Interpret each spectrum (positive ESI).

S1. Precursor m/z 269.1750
209.154 = 100 (C13H21O2+ loss of C2H4O2)
165.164 = 77 (C12H21+)
163.148 = 45 (C12H19+)
269.175 = 44 (C15H25O4+ precursor)
109.101 = 44 (C8H13+)
123.117 = 32 (C9H15+)
136.062 = 31
137.065 = 28
251.164 = 27 (C15H23O3+ loss of H2O)
153.091 = 27 (C9H13O2+)
205.159 = 23 (C14H21O+ loss of CH2O2 + H2O)
95.085 = 22 (C7H11+)
233.154 = 22 (C15H21O2+ loss of 2 H2O)
139.075 = 20 (C8H11O2+)
151.148 = 19 (C11H19+)
181.159 = 18 (C12H21O+ loss of C3H4O3)
191.143 = 15 (C13H19O+ loss of C2H6O3)
167.070 = 13 (C9H11O3+)
181.086 = 13 (C10H13O3+ loss of C5H12O)
121.101 = 12 (C9H13+)
167.107 = 12 (C10H15O2+)
207.138 = 11 (C13H19O2+ loss of C2H6O2)
107.085 = 11 (C8H11+)
135.117 = 10 (C10H15+)
135.081 = 9 (C9H11O+)
187.148 = 9 (C14H19+ loss of CH6O4)
223.169 = 8 (C14H23O2+ loss of CH2O2)
149.096 = 8 (C10H13O+)
137.096 = 8 (C9H13O+)
125.060 = 7 (C7H9O2+)
179.143 = 7 (C12H19O+ loss of C3H6O3)
137.132 = 6 (C10H17+)
195.102 = 6 (C11H15O3+ loss of C4H10O)
149.133 = 5 (C11H17+)
189.164 = 5 (C14H21+ loss of CH4O4)
173.132 = 5 (C13H17+ loss of C2H8O4)
Ion formula C15H25O4+; adduct and structure open. Elutes at 2.7 min.

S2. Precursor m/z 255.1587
195.138 = 100 (C12H19O2+ loss of C2H4O2)
157.142 = 11
255.157 = 9 (C14H23O4+ precursor)
139.075 = 8 (C8H11O2+)
151.148 = 6 (C11H19+)
193.159 = 6 (C13H21O+ loss of CH2O3)
109.101 = 6 (C8H13+)
191.143 = 5 (C13H19O+ loss of CH2O2 + H2O)
137.096 = 5 (C9H13O+)
149.132 = 5 (C11H17+)
167.143 = 4 (C11H19O+ loss of C3H4O3)
Ion formula C14H23O4+; adduct and structure open. Elutes at 2.8 min.

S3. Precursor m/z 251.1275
233.117 = 100 (C14H17O3+ loss of H2O)
205.122 = 70 (C13H17O2+ loss of CH2O2)
149.060 = 41 (C9H9O2+)
153.070 = 9 (C12H9+ loss of C2H10O4)
233.036 = 6
C14H19O4+; most likely C14H18O4 as [M+H]+. No structure assigned. Likely class: Organooxygen compounds. Elutes at 3.2 min.
Ranked candidates for C14H18O4 [M+H]+: 5-(4-ethoxyphenyl)-3-methyl-5-oxopentanoic acid, CCOc1ccc(C(=O)CC(C)CC(=O)O)cc1 0.22; 6-(4-ethoxyphenyl)-6-oxohexanoic acid, CCOc1ccc(C(=O)CCCCC(=O)O)cc1 0.17; something else 0.61

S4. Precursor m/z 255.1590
195.138 = 100 (C12H19O2+ loss of C2H4O2)
255.155 = 18
140.143 = 7
193.159 = 6 (C13H21O+ loss of CH2O3)
151.148 = 5 (C11H19+)
109.101 = 5 (C8H13+)
139.075 = 4 (C8H11O2+)
149.132 = 4 (C11H17+)
Ion formula C14H23O4+; adduct and structure open. Elutes at 4.4 min.

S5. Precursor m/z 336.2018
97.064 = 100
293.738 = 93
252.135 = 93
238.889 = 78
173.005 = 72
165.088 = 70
No confident match or formula. Elutes at 4.9 min.

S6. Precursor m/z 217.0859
161.060 = 100 (C10H9O2+ loss of C3H4O)
217.086 = 59 (C13H13O3+ precursor)
189.091 = 54 (C12H13O2+ loss of CO)
189.055 = 23 (C11H9O3+ loss of C2H4)
155.070 = 10
161.096 = 8 (C11H13O+ loss of C2O2)
133.065 = 7 (C9H9O+ loss of C4H4O2)
173.081 = 5
175.112 = 4
Ion formula C13H13O3+; adduct and structure open. Elutes at 5.5 min.

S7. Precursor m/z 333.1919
333.192 = 100 (C17H25N4O3+ precursor)
315.181 = 52 (C17H23N4O2+ loss of H2O)
259.118 = 11 (C13H15N4O2+ loss of C4H10O)
249.134 = 10 (C12H17N4O2+ loss of C5H8O)
277.129 = 3 (C13H17N4O3+ loss of C4H8)
C17H25N4O3+; most likely C17H24N4O3 as [M+H]+. No structure assigned. Elutes at 6.1 min.
Ranked candidates for C17H24N4O3 [M+H]+: CN(C)c1cc2c(cc1NC(=O)C(C)(C)C)n(C)c(=O)c(=O)n2C 0.13; CC(C)c1cnc2c(c1NC(=O)C(C)(C)C)c(=O)n(C)c(=O)n2C 0.07; CCCc1cnc2c(c1NC(=O)C(C)(C)C)c(=O)n(C)c(=O)n2C 0.05; something else 0.75

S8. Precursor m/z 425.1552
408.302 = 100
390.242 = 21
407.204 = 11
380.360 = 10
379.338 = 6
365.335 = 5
Unknown. Elutes at 6.3 min.

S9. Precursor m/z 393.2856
376.259 = 100 (C21H34N3O3+ loss of NH3)
140.107 = 19 (C8H14NO+)
Ion formula C21H37N4O3+; adduct and structure open. Elutes at 8.8 min.

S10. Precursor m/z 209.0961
209.096 = 100 (C15H13O+ precursor)
131.049 = 29 (C9H7O+ loss of C6H6)
105.033 = 4 (C7H5O+)
181.101 = 2 (C14H13+ loss of CO)
191.086 = 2 (C15H11+ loss of H2O)
103.054 = 2 (C8H7+)
115.054 = 2 (C9H7+ loss of C6H6O)
191.143 = 2
167.107 = 1
163.148 = 1
153.091 = 1
C15H13O+; most likely C15H12O as [M+H]+. No structure assigned. Likely class: Linear 1,3-diarylpropanoids. Elutes at 9.1 min.
Ranked candidates for C15H12O [M+H]+: Chalcone, O=C(C=Cc1ccccc1)c1ccccc1 0.48; something else 0.52

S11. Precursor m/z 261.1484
215.143 = 100 (C15H19O+ loss of CH2O2)
243.138 = 92 (C16H19O2+ loss of H2O)
261.148 = 75 (C16H21O3+ precursor)
201.127 = 23 (C14H17O+ loss of C2H4O2)
139.075 = 13 (C8H11O2+)
187.112 = 13 (C13H15O+ loss of C3H6O2)
205.086 = 12 (C12H13O3+ loss of C4H8)
149.059 = 8 (C9H9O2+)
233.153 = 8 (C15H21O2+ loss of CO)
173.096 = 7 (C12H13O+ loss of C4H8O2)
159.080 = 5 (C11H11O+)
233.117 = 4 (C14H17O3+ loss of C2H4)
93.069 = 4 (C7H9+)
C16H21O3+; most likely C16H20O3 as [M+H]+. No structure assigned. Elutes at 9.3 min.

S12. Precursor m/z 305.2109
149.060 = 100 (C9H9O2+)
305.210 = 69 (C19H29O3+ precursor)
287.199 = 42 (C19H27O2+ loss of H2O)
269.190 = 21 (C19H25O+ loss of 2 H2O)
119.085 = 20 (C9H11+)
123.080 = 15 (C8H11O+)
189.091 = 15 (C12H13O2+)
259.205 = 15 (C18H27O+ loss of CH2O2)
109.101 = 14 (C8H13+)
245.190 = 13 (C17H25O+ loss of C2H4O2)
95.085 = 11 (C7H11+)
135.080 = 11 (C9H11O+)
241.195 = 10 (C18H25+ loss of CH2O2 + H2O)
151.076 = 9 (C9H11O2+)
137.096 = 9 (C9H13O+)
175.111 = 9 (C12H15O+)
121.101 = 8 (C9H13+)
135.117 = 8 (C10H15+)
149.133 = 8 (C11H17+)
287.164 = 8
149.095 = 8 (C10H13O+)
164.926 = 8
133.101 = 7 (C10H13+)
128.953 = 7
123.117 = 7 (C9H15+)
259.168 = 7 (C17H23O2+ loss of C2H6O)
185.132 = 7 (C14H17+)
111.079 = 6 (C7H11O+)
121.030 = 6
256.737 = 6
142.836 = 6
96.030 = 5
Ion formula C19H29O3+; adduct and structure open. Elutes at 9.5 min.

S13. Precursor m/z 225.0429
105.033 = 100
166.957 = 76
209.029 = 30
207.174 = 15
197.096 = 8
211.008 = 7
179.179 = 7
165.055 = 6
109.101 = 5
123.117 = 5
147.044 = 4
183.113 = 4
No confident match or formula. Elutes at 9.9 min.

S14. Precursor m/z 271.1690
271.169 = 100 (C18H23O2+ precursor)
215.143 = 17 (C15H19O+ loss of C3H4O)
253.196 = 8
240.233 = 6
243.174 = 6 (C17H23O+ loss of CO)
229.159 = 5 (C16H21O+ loss of C2H2O)
253.159 = 4 (C18H21O+ loss of H2O)
211.148 = 4 (C16H19+ loss of C2H4O2)
165.127 = 4 (C11H17O+)
187.111 = 4 (C13H15O+ loss of C5H8O)
145.101 = 3 (C11H13+)
201.127 = 3 (C14H17O+ loss of C4H6O)
109.101 = 3 (C8H13+)
213.163 = 3 (C16H21+ loss of C2H2O2)
147.080 = 3 (C10H11O+)
197.133 = 3
161.096 = 2 (C11H13O+)
243.211 = 2
131.085 = 2 (C10H11+)
171.116 = 2 (C13H15+)
229.195 = 2
128.954 = 2
90.902 = 2
189.129 = 2
155.084 = 2
149.096 = 2 (C10H13O+)
161.128 = 1
160.838 = 1
166.115 = 1
Ion formula C18H23O2+; adduct and structure open. Elutes at 10.1 min.

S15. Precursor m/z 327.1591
205.086 = 100 (C12H13O3+)
309.148 = 41 (C20H21O3+ loss of H2O)
Ion formula C20H23O4+; adduct and structure open. Likely class: Organooxygen compounds. Elutes at 10.4 min.

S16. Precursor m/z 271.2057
271.206 = 100 (C19H27O+ precursor)
253.195 = 8 (C19H25+ loss of H2O)
145.101 = 7 (C11H13+)
187.112 = 5 (C13H15O+ loss of C6H12)
109.101 = 5 (C8H13+)
149.059 = 5
215.143 = 4 (C15H19O+ loss of C4H8)
254.112 = 4
243.211 = 3 (C18H27+ loss of CO)
161.096 = 3 (C11H13O+)
197.132 = 3 (C15H17+ loss of C4H10O)
163.112 = 2 (C11H15O+)
229.158 = 2 (C16H21O+ loss of C3H6)
240.233 = 2
243.174 = 2 (C17H23O+ loss of C2H4)
169.101 = 1 (C13H13+)
171.117 = 1 (C13H15+)
201.128 = 1
147.081 = 1 (C10H11O+)
211.148 = 1 (C16H19+ loss of C3H8O)
119.086 = 1 (C9H11+)
201.164 = 1 (C15H21+ loss of C4H6O)
159.117 = 1 (C12H15+)
189.126 = 1
157.100 = 1 (C12H13+)
133.101 = 1 (C10H13+)
173.097 = 1
213.165 = 1
253.159 = 1
165.128 = 1 (C11H17O+)
173.132 = 1 (C13H17+ loss of C6H10O)
225.163 = 1 (C17H21+ loss of C2H6O)
Ion formula C19H27O+; adduct and structure open. Elutes at 11.2 min.

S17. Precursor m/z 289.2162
289.216 = 100 (C19H29O2+ precursor)
271.206 = 14 (C19H27O+ loss of H2O)
149.060 = 6 (C9H9O2+)
243.210 = 4 (C18H27+ loss of CH2O2)
163.112 = 4 (C11H15O+)
271.170 = 3
167.107 = 3 (C10H15O2+)
243.174 = 3 (C17H23O+ loss of C2H6O)
106.086 = 2
179.106 = 2 (C11H15O2+)
145.101 = 2 (C11H13+)
231.138 = 2 (C15H19O2+ loss of C4H10)
137.096 = 2 (C9H13O+)
231.174 = 2 (C16H23O+ loss of C3H6O)
167.143 = 1 (C11H19O+)
253.195 = 1 (C19H25+ loss of 2 H2O)
109.101 = 1 (C8H13+)
261.221 = 1 (C18H29O+ loss of CO)
215.143 = 1 (C15H19O+ loss of C4H10O)
219.103 = 1
149.096 = 1 (C10H13O+)
147.117 = 1 (C11H15+)
229.159 = 1 (C16H21O+ loss of C3H8O)
123.117 = 1 (C9H15+)
189.127 = 1 (C13H17O+)
135.080 = 1 (C9H11O+)
173.132 = 1 (C13H17+)
227.202 = 1
139.112 = 1 (C9H15O+)
175.149 = 1
229.195 = 1 (C17H25+ loss of C2H4O2)
187.112 = 1 (C13H15O+)
165.092 = 1
121.100 = 1 (C9H13+)
149.132 = 1 (C11H17+)
161.131 = 1
Ion formula C19H29O2+; adduct and structure open. Elutes at 11.2 min.

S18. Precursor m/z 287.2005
287.200 = 100 (C19H27O2+ precursor)
269.190 = 10 (C19H25O+ loss of H2O)
95.085 = 6 (C7H11+)
259.205 = 6 (C18H27O+ loss of CO)
177.067 = 5
245.190 = 4 (C17H25O+ loss of C2H2O)
241.195 = 4 (C18H25+ loss of CH2O2)
217.158 = 4 (C15H21O+ loss of C4H6O)
231.138 = 3 (C15H19O2+ loss of C4H8)
227.180 = 3 (C17H23+ loss of C2H4O2)
149.060 = 2 (C9H9O2+)
118.086 = 2
213.127 = 2 (C15H17O+ loss of C4H10O)
128.953 = 2
243.211 = 2 (C18H27+ loss of CO2)
229.158 = 2 (C16H21O+ loss of C3H6O)
109.101 = 2 (C8H13+)
171.116 = 1 (C13H15+)
215.179 = 1 (C16H23+ loss of C3H4O2)
251.180 = 1
133.100 = 1 (C10H13+)
161.096 = 1 (C11H13O+)
227.142 = 1 (C16H19O+ loss of C3H8O)
217.123 = 1 (C14H17O2+ loss of C5H10)
226.215 = 1
181.122 = 1 (C11H17O2+)
209.133 = 1
159.116 = 1 (C12H15+)
241.158 = 1 (C17H21O+ loss of C2H6O)
203.143 = 1 (C14H19O+ loss of C5H8O)
147.081 = 1
226.172 = 1
203.107 = 1 (C13H15O2+ loss of C6H12)
202.920 = 1
119.085 = 1 (C9H11+)
245.152 = 1
Ion formula C19H27O2+; adduct and structure open. Elutes at 12.0 min.

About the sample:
Species: Homo sapiens
MS platform: LTQ Orbitrap Velos
Sample: material: primary lung fibroblasts; time: 12 h; treatment: icMERS-CoV infection; method: lipidomics LC-MS/MS, positive mode, HSS T3, LTQ Orbitrap Velos
Dataset: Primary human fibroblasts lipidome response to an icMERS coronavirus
